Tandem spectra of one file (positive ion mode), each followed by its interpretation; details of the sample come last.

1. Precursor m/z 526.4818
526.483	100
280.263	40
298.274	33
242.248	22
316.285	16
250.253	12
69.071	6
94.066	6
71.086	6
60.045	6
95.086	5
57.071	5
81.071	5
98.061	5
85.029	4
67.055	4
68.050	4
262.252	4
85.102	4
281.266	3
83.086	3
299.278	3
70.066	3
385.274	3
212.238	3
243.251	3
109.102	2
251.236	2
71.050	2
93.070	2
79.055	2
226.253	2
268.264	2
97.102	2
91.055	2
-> The ion is C32H64NO4+. Confidence 0.95. Retention time: 5.7 min.
Peak formulas, by exact mass: 526.483 precursor; 316.285 C18H38NO3+; 298.274 C18H36NO2+; 280.263 C18H34NO+; 268.264 C17H34NO+; 262.252 C18H32N+; 251.236 C17H31O+; 250.253 C17H32N+; 242.248 C15H32NO+; 226.253 C15H32N+; 212.238 C14H30N+; 109.102 C8H13+; 98.061 C5H8NO+; 97.102 C7H13+; 95.086 C7H11+; 94.066 C6H8N+; 93.070 C7H9+; 91.055 C7H7+; 85.102 C6H13+; 85.029 C4H5O2+; 83.086 C6H11+; 81.071 C6H9+; 79.055 C6H7+; 71.086 C5H11+; 71.050 C4H7O+; 70.066 C4H8N+; 69.071 C5H9+; 68.050 C4H6N+; 67.055 C5H7+; 60.045 C2H6NO+; 57.071 C4H9+

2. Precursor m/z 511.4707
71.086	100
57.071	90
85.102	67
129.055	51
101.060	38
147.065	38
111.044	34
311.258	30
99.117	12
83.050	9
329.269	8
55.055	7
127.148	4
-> The ion is C32H63O4+. Class: Fatty Acyls. Confidence 0.99. Retention time: 5.6 min.
Peak formulas, by exact mass: 329.269 C19H37O4+; 311.258 C19H35O3+; 147.065 C6H11O4+; 129.055 C6H9O3+; 127.148 C9H19+; 111.044 C6H7O2+; 101.060 C5H9O2+; 99.117 C7H15+; 85.102 C6H13+; 83.050 C5H7O+; 71.086 C5H11+; 57.071 C4H9+; 55.055 C4H7+

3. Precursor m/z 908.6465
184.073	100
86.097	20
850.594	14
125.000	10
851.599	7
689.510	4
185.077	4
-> Not annotated. Retention time: 5.7 min.

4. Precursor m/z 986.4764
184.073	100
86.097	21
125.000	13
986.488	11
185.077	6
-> Unassigned. Retention time: 5.7 min.

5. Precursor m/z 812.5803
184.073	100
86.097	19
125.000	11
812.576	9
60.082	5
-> Tentative composition C45H83NO9P+. Retention time: 5.6 min.
Peak formulas, by exact mass: 812.576 precursor; 125.000 C2H6O4P+; 86.097 C5H12N+; 60.082 C3H10N+

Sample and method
Species: Homo sapiens
Preparation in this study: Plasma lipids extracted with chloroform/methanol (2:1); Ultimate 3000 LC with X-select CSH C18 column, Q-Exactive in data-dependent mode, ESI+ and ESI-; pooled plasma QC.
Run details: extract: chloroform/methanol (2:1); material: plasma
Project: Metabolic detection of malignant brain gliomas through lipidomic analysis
Tags: Malignant brain gliomas, Lipidomics
Repository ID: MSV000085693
